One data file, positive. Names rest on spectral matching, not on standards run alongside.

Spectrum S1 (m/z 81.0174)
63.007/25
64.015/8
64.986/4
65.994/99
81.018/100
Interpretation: Unassigned. Observed at 0.9 min. CE 57.

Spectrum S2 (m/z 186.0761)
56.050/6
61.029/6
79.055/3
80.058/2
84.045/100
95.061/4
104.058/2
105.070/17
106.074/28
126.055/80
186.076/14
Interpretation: The ion is C8H12NO4+. Confidence 0.99. Observed at 0.9 min. CE 57.
Peak assignments: 186.076: C8H12NO4+ (precursor); 126.055: C6H8NO2+; 84.045: C4H6NO+; 61.029: C2H5O2+; 56.050: C3H6N+

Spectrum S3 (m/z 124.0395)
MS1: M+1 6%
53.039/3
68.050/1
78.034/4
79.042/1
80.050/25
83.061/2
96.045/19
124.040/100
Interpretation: nicotinic acid, C6H5NO2, [M+H]+, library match (level 2). SMILES O=C(O)c1cccnc1 The spectrum does not separate it from Isonicotinic acid (O=C(O)c1ccncc1). Class: Organoheterocyclic compounds > Pyridines and derivatives. Observed at 1.0 min. CE 57.
Peak assignments: 124.040: C6H6NO2+ (precursor); 96.045: C5H6NO+; 80.050: C5H6N+; 78.034: C5H4N+; 68.050: C4H6N+; 53.039: C4H5+

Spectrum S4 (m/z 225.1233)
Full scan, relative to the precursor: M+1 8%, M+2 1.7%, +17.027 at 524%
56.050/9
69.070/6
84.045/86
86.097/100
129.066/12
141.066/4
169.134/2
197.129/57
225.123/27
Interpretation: The ion is C11H17N2O3+. Likely class: Carboxylic acids and derivatives. Confidence 1.00. Observed at 1.0 min. CE 57.
Peak assignments: 225.123: C11H17N2O3+ (precursor); 197.129: C10H17N2O2+; 141.066: C6H9N2O2+; 129.066: C5H9N2O2+; 86.097: C5H12N+; 84.045: C4H6NO+; 69.070: C5H9+; 56.050: C3H6N+

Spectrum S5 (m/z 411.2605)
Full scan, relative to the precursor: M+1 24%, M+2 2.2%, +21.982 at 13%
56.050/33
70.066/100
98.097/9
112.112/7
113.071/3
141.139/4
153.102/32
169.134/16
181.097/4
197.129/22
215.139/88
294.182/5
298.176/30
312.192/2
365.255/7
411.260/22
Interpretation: C20H35N4O5+; most likely C20H34N4O5 as [M+H]+. No structure assigned. Likely class: Polypeptides. Confidence 0.98. Observed at 1.0 min. CE 57.
Peak assignments: 411.260: C20H35N4O5+ (precursor); 365.255: C19H33N4O3+; 298.176: C14H24N3O4+; 294.182: C15H24N3O3+; 215.139: C10H19N2O3+; 197.129: C10H17N2O2+; 169.134: C9H17N2O+; 153.102: C8H13N2O+; 112.112: C7H14N+; 98.097: C6H12N+; 70.066: C4H8N+; 56.050: C3H6N+

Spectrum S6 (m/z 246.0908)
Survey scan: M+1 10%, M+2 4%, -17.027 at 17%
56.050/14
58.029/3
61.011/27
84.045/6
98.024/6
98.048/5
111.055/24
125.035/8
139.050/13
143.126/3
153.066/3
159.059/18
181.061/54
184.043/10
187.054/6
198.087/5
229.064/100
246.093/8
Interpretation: C9H16N3O3S+; most likely C9H15N3O3S as [M+H]+. No structure assigned. Confidence 0.96. Observed at 1.0 min. CE 57.
Peak assignments: 246.093: C9H16N3O3S+ (precursor); 229.064: C9H13N2O3S+; 198.087: C8H12N3O3+; 187.054: C7H11N2O2S+; 184.043: C8H10NO2S+; 181.061: C8H9N2O3+; 159.059: C6H11N2OS+; 139.050: C6H7N2O2+; 125.035: C5H5N2O2+; 111.055: C5H7N2O+; 98.024: C4H4NO2+; 84.045: C4H6NO+; 61.011: C2H5S+; 56.050: C3H6N+
Candidates for C9H15N3O3S [M+H]+, with the chance of each: CSCCC1NC(=O)C(CC(N)=O)NC1=O (in silico): 17%; something else: 83%

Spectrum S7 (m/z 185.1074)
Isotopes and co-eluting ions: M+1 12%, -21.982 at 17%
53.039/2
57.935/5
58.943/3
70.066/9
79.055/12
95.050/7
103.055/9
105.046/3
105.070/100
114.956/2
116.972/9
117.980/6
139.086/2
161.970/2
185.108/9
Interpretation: C12H13N2+; most likely C12H13N2 as [M]+. No structure assigned. Confidence 0.93. Observed at 0.9 min. CE 57.
Peak assignments: 185.108: C12H13N2+ (precursor); 105.070: C8H9+; 103.055: C8H7+; 79.055: C6H7+; 70.066: C4H8N+
Candidates for C12H13N2 [M]+, with the chance of each: 1-[(3-methylphenyl)methyl]pyrazin-1-ium, Cc1cccc(C[n+]2ccncc2)c1: 43%; 1-[(4-methylphenyl)methyl]pyrazin-1-ium, Cc1ccc(C[n+]2ccncc2)cc1: 14%; 1-[(2-methylphenyl)methyl]pyrazin-1-ium, Cc1ccccc1C[n+]1ccncc1: 7%; 1-(2-phenylethyl)pyrazin-1-ium, c1ccc(CC[n+]2ccncc2)cc1: 4%; something else: 32%

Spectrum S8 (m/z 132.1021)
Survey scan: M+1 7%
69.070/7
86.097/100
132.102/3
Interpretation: The ion is C6H14NO2+. Likely class: Carboxylic acids and derivatives. May be an in-source fragment. Confidence 1.00. Observed at 1.0 min. CE 57.
Peak assignments: 132.102: C6H14NO2+ (precursor); 86.097: C5H12N+; 69.070: C5H9+

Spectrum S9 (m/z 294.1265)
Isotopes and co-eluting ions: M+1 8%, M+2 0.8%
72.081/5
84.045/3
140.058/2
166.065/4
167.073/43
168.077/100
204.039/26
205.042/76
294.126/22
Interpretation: Unassigned. Observed at 0.9 min. CE 57.

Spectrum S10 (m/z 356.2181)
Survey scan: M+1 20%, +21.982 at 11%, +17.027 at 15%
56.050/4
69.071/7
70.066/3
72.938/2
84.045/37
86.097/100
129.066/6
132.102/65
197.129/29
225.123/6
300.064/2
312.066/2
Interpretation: The ion is C17H30N3O5+. Confidence 1.00. Observed at 1.0 min. CE 57.
Peak assignments: 225.123: C11H17N2O3+; 197.129: C10H17N2O2+; 132.102: C6H14NO2+; 129.066: C5H9N2O2+; 86.097: C5H12N+; 84.045: C4H6NO+; 69.071: C5H9+; 56.050: C3H6N+

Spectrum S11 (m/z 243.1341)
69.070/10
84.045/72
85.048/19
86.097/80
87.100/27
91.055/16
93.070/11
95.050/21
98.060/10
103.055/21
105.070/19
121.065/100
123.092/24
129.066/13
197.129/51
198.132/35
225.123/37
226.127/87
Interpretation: C11H19N2O4+; most likely C11H18N2O4 as [M+H]+. No structure assigned. Confidence 0.99. Observed at 0.9 min. CE 57.
Peak assignments: 225.123: C11H17N2O3+; 197.129: C10H17N2O2+; 129.066: C5H9N2O2+; 123.092: C7H11N2+; 121.065: C8H9O+; 105.070: C8H9+; 103.055: C8H7+; 98.060: C5H8NO+; 95.050: C6H7O+; 93.070: C7H9+; 91.055: C7H7+; 86.097: C5H12N+; 84.045: C4H6NO+; 69.070: C5H9+
Candidates for C11H18N2O4 [M+H]+, with the chance of each: CC(C)CC1NC(=O)C(CCC(=O)O)NC1=O: 48%; 3-(5-butan-2-yl-3,6-dioxopiperazin-2-yl)propanoic acid, CCC(C)C1NC(=O)C(CCC(=O)O)NC1=O: 4%; something else: 48%

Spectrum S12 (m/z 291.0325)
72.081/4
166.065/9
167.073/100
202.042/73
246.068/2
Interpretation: Not annotated. Observed at 0.9 min. CE 57.

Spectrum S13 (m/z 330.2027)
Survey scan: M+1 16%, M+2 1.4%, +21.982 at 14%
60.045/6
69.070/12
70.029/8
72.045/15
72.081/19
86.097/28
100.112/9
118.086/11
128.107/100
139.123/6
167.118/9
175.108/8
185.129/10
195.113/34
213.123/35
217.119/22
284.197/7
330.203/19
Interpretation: C15H28N3O5+; most likely C15H27N3O5 as [M+H]+. No structure assigned. Likely class: Carboxylic acids and derivatives. Confidence 0.86. Observed at 1.1 min. CE 57.
Peak assignments: 330.203: C15H28N3O5+ (precursor); 284.197: C14H26N3O3+; 217.119: C9H17N2O4+; 213.123: C10H17N2O3+; 195.113: C10H15N2O2+; 185.129: C9H17N2O2+; 175.108: C7H15N2O3+; 167.118: C9H15N2O+; 139.123: C8H15N2+; 128.107: C7H14NO+; 118.086: C5H12NO2+; 100.112: C6H14N+; 86.097: C5H12N+; 72.081: C4H10N+; 72.045: C3H6NO+; 70.029: C3H4NO+; 69.070: C5H9+; 60.045: C2H6NO+

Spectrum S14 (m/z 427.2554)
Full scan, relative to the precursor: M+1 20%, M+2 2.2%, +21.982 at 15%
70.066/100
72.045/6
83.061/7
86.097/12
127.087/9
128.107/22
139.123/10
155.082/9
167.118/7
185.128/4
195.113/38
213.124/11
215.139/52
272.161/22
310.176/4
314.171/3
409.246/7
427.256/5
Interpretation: C20H35N4O6+; most likely C20H34N4O6 as [M+H]+. No structure assigned. Likely class: Polypeptides. Confidence 0.89. Observed at 1.0 min. CE 57.
Peak assignments: 427.256: C20H35N4O6+ (precursor); 409.246: C20H33N4O5+; 272.161: C12H22N3O4+; 215.139: C10H19N2O3+; 213.124: C10H17N2O3+; 195.113: C10H15N2O2+; 185.128: C9H17N2O2+; 167.118: C9H15N2O+; 155.082: C7H11N2O2+; 139.123: C8H15N2+; 128.107: C7H14NO+; 127.087: C6H11N2O+; 86.097: C5H12N+; 83.061: C4H7N2+; 72.045: C3H6NO+; 70.066: C4H8N+
Candidates for C20H34N4O6 [M+H]+, with the chance of each: CC(=O)NC(CC(C)C)C(=O)NCC(=O)N1CCCC1C(=O)NC(C(=O)O)C(C)C (in silico): 12%; something else: 88%

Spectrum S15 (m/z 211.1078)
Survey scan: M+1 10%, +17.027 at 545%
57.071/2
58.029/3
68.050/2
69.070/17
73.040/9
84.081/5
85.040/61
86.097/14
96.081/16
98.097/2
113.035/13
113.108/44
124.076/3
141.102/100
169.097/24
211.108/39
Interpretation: The ion is C10H15N2O3+. Likely class: Carboxylic acids and derivatives. Confidence 0.94. Observed at 0.9 min. CE 57.
Peak assignments: 211.108: C10H15N2O3+ (precursor); 169.097: C8H13N2O2+; 141.102: C7H13N2O+; 113.108: C6H13N2+; 113.035: C4H5N2O2+; 96.081: C6H10N+; 86.097: C5H12N+; 85.040: C3H5N2O+; 84.081: C5H10N+; 73.040: C2H5N2O+; 69.070: C5H9+

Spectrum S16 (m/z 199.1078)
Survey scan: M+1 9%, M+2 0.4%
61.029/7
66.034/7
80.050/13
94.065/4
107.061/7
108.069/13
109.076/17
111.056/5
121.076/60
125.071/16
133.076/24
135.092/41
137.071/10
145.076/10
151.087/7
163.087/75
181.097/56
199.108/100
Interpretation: C9H15N2O3+; most likely C9H14N2O3 as [M+H]+. No structure assigned. Likely class: Diazines. Confidence 1.00. Observed at 1.0 min. CE 57.
Peak assignments: 199.108: C9H15N2O3+ (precursor); 181.097: C9H13N2O2+; 163.087: C9H11N2O+; 151.087: C8H11N2O+; 145.076: C9H9N2+; 137.071: C7H9N2O+; 135.092: C8H11N2+; 133.076: C8H9N2+; 125.071: C6H9N2O+; 121.076: C7H9N2+; 111.056: C5H7N2O+; 109.076: C6H9N2+; 108.069: C6H8N2+•; 107.061: C6H7N2+; 94.065: C6H8N+; 80.050: C5H6N+; 66.034: C4H4N+; 61.029: C2H5O2+
Candidates for C9H14N2O3 [M+H]+, with the chance of each: 4-(6-methylpyrazin-2-yl)butane-1,2,3-triol, Cc1cncc(CC(O)C(O)CO)n1: 16%; 2-Methyl-3-(2',3',4'-trihydroxybutyl)pyrazine, Cc1nccnc1CC(O)C(O)CO: 13%; something else: 71%

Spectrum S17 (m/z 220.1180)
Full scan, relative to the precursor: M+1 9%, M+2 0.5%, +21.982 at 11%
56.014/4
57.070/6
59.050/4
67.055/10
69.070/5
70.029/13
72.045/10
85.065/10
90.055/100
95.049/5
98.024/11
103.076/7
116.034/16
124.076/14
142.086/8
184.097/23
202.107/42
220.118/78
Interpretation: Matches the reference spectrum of pantothenic acid. Formula C9H17NO5, ion [M+H]+, structure CC(C)(CO)C(O)C(=O)NCCC(=O)O. Observed at 1.0 min. CE 57.
Peak assignments: 220.118: C9H18NO5+ (precursor); 202.107: C9H16NO4+; 184.097: C9H14NO3+; 142.086: C7H12NO2+; 124.076: C7H10NO+; 116.034: C4H6NO3+ (*C(=O)NCCC(=O)O); 103.076: C5H11O2+ (*C(O)C(C)(C)CO); 98.024: C4H4NO2+; 95.049: C6H7O+; 90.055: C3H8NO2+; 85.065: C5H9O+; 72.045: C3H6NO+; 70.029: C3H4NO+; 69.070: C5H9+; 67.055: C5H7+; 59.050: C3H7O+; 57.070: C4H9+

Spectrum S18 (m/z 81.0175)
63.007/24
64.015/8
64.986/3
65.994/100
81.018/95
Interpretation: Unassigned. Observed at 1.0 min. CE 57.

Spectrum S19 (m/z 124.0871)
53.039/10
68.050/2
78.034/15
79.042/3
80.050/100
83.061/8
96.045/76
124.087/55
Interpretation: C6H10N3+; most likely C6H9N3 as [M+H]+. No structure assigned. Confidence 0.99. Observed at 1.0 min. CE 57.
Peak assignments: 124.087: C6H10N3+ (precursor); 83.061: C4H7N2+; 80.050: C5H6N+; 78.034: C5H4N+; 53.039: C4H5+
Candidates for C6H9N3 [M+H]+, with the chance of each: benzene-1,3,5-triamine, Nc1cc(N)cc(N)c1: 12%; 2,5-dimethylpyrimidin-4-amine, Cc1ncc(C)c(N)n1: 5%; 2-amino-4,6-dimethylpyrimidine, Cc1cc(C)nc(N)n1: 4%; something else: 79%

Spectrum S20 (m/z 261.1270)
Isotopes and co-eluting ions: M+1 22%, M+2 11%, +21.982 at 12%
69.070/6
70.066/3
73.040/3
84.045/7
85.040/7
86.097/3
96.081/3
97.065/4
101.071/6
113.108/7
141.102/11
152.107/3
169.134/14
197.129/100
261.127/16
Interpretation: C11H21N2O3S+; most likely C11H20N2O3S as [M+H]+. No structure assigned. Likely class: Carboxylic acids and derivatives. Confidence 0.99. Observed at 0.9 min. CE 57.
Peak assignments: 261.127: C11H21N2O3S+ (precursor); 197.129: C10H17N2O2+; 169.134: C9H17N2O+; 141.102: C7H13N2O+; 113.108: C6H13N2+; 101.071: C4H9N2O+; 85.040: C3H5N2O+; 84.045: C4H6NO+; 69.070: C5H9+

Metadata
Mass spectrometer: Thermo Q Exactive HF hybrid Orbitrap
Material: bacterial growth medium
Run type: medium control
Treatment: Carbinoxaminemaleate
Medium: Brain Heart Infusion
Dose: 20 µM
Run details: sample source: bacterial growth media
Data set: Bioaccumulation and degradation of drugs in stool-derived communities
